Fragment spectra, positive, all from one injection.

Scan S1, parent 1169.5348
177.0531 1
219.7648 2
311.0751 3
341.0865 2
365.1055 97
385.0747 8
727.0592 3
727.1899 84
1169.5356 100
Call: Likely formula C55H86O25 ([M+Na]+, ion C55H86NaO25+). Likely class: Prenol lipids. Confidence 0.99. Retention time: 6.5 min.
Assigned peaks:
  1169.5356: precursor
  727.1899: C26H40NaO22+
  385.0747: C14H18NaO11+
  365.1055: C12H22NaO11+
Ranked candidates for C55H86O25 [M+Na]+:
  Camellioside B, CC(=O)OC1C(CO)OC(OC2C(OC3CCC4(C)C(CCC5(C)C4CC=C4C6CC(C)(C)CCC6(O)C(=O)CC45C)C3(C)C)OC(C(=O)O)C(O)C2OC2OC(CO)C(O)C(O)C2OC2OC(CO)C(O)C(O)C2O)C(O)C1O: 45%
  Camellidin I, CC(=O)OC12CC(C)(C)CCC1C(=O)CC1(C)C2=CCC2C3(C)CCC(OC4OC(C(=O)O)C(OC5OC(CO)C(O)C(O)C5OC5OC(CO)C(O)C(O)C5O)C(O)C4OC4OC(CO)C(O)C(O)C4O)C(C)(C)C3CCC21C: 9%
  CC(=O)OC12CC(C)(C)CCC1C(=O)CC1(C)C2=CCC2C3(C)CCC(OC4OC(C(=O)O)C(O)C(OC5OC(CO)C(O)C(O)C5OC5OC(CO)C(O)C(O)C5O)C4OC4OC(CO)C(O)C(O)C4O)C(C)(C)C3CCC21C: 5%
  CC(=O)OC12CC(C)(C)CCC1C(=O)CC1(C)C2=CCC2C3(C)CCC(OC4OC(C(=O)O)C(OC5OC(CO)C(OC6OC(CO)C(O)C(O)C6O)C(O)C5O)C(O)C4OC4OC(CO)C(O)C(O)C4O)C(C)(C)C3CCC21C: 3%
  something else: 38%

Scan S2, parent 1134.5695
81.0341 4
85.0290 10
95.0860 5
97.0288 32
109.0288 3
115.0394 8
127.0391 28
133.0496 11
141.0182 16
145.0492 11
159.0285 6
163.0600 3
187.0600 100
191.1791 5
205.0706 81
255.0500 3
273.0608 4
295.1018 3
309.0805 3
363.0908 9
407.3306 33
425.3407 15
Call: Likely formula C54H84O24 ([M+NH4]+, ion C54H88NO24+). Likely class: Prenol lipids. Confidence 0.99. Retention time: 6.6 min.
Assigned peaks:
  425.3407: C29H45O2+
  407.3306: C29H43O+
  205.0706: C8H13O6+
  191.1791: C14H23+
  187.0600: C8H11O5+
  159.0285: C6H7O5+
  145.0492: C6H9O4+
  141.0182: C6H5O4+
  133.0496: C5H9O4+
  127.0391: C6H7O3+
  115.0394: C5H7O3+
  97.0288: C5H5O2+
  95.0860: C7H11+
  85.0290: C4H5O2+

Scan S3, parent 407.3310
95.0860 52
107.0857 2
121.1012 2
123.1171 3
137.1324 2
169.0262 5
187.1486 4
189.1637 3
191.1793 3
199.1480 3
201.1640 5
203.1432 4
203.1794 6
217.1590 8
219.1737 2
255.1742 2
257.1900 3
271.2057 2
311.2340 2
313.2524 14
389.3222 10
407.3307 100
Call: Ion formula C29H43O+; adduct and structure open. Confidence 0.99. Retention time: 6.6 min.
Assigned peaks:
  407.3307: precursor
  313.2524: C22H33O+ loss of C7H10
  271.2057: C19H27O+
  257.1900: C18H25O+
  255.1742: C18H23O+
  219.1737: C15H23O+
  217.1590: C15H21O+
  203.1794: C15H23+
  203.1432: C14H19O+
  201.1640: C15H21+
  199.1480: C15H19+
  191.1793: C14H23+
  189.1637: C14H21+
  187.1486: C14H19+
  137.1324: C10H17+
  123.1171: C9H15+
  121.1012: C9H13+
  107.0857: C8H11+
  95.0860: C7H11+

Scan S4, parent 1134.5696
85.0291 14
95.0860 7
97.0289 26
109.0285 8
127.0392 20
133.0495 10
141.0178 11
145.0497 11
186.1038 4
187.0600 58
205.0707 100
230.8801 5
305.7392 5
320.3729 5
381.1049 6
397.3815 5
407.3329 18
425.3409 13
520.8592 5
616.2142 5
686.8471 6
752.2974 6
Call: Likely formula C54H84O24 ([M+NH4]+, ion C54H88NO24+). Likely class: Prenol lipids. Confidence 0.97. Retention time: 6.6 min.
Assigned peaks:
  752.2974: C32H50NO19+
  425.3409: C29H45O2+
  205.0707: C8H13O6+
  187.0600: C8H11O5+
  145.0497: C6H9O4+
  141.0178: C6H5O4+
  133.0495: C5H9O4+
  127.0392: C6H7O3+
  109.0285: C6H5O2+
  97.0289: C5H5O2+
  95.0860: C7H11+
  85.0291: C4H5O2+

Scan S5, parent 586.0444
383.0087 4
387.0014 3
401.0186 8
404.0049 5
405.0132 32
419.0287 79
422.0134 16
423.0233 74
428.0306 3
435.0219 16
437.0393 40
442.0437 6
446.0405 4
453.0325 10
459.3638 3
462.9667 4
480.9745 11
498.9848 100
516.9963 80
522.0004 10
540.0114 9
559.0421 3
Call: Not annotated. Retention time: 6.7 min.

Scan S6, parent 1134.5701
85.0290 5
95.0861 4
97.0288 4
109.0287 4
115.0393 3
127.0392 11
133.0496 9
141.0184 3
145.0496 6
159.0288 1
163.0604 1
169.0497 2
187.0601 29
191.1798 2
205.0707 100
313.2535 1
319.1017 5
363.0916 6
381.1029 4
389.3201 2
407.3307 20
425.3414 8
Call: Likely formula C54H84O24 ([M+NH4]+, ion C54H88NO24+). Likely class: Prenol lipids. Confidence 0.99. Retention time: 6.7 min.
Assigned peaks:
  425.3414: C29H45O2+
  407.3307: C29H43O+
  363.0916: C14H19O11+
  319.1017: C13H19O9+
  205.0707: C8H13O6+
  187.0601: C8H11O5+
  145.0496: C6H9O4+
  133.0496: C5H9O4+
  127.0392: C6H7O3+
  97.0288: C5H5O2+
  85.0290: C4H5O2+

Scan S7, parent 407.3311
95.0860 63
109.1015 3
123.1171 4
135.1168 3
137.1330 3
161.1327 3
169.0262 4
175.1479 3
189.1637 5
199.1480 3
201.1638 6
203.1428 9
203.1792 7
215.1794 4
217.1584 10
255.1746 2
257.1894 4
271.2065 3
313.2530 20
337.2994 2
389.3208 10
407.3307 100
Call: Ion formula C29H43O+; adduct and structure open. Confidence 0.99. Retention time: 6.7 min.
Assigned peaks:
  407.3307: precursor
  389.3208: C29H41+ loss of H2O
  313.2530: C22H33O+ loss of C7H10
  271.2065: C19H27O+
  257.1894: C18H25O+
  217.1584: C15H21O+
  215.1794: C16H23+
  203.1792: C15H23+
  203.1428: C14H19O+
  201.1638: C15H21+
  199.1480: C15H19+
  189.1637: C14H21+
  175.1479: C13H19+
  161.1327: C12H17+
  137.1330: C10H17+
  135.1168: C10H15+
  123.1171: C9H15+
  109.1015: C8H13+
  95.0860: C7H11+

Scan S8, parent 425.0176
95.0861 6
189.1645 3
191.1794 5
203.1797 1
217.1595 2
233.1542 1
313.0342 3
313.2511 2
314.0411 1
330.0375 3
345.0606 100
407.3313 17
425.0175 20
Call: Likely formula C17H12O11S ([M+H]+, ion C17H13O11S+). Confidence 0.92. Retention time: 6.7 min.
Assigned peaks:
  425.0175: precursor
  345.0606: C17H13O8+ loss of SO3
Ranked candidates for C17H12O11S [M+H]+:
  COc1cc2c(=O)oc3c(OC)c(OS(=O)(=O)O)cc4c(=O)oc(c1OC)c2c34: 10%
  something else: 90%

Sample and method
Species: Neolitsea sericea
MS platform: Orbitrap Fusion
Setting: botanical garden, adult live plants
Material: leaf
Project: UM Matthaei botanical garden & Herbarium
Tags: Plant peptides
MassIVE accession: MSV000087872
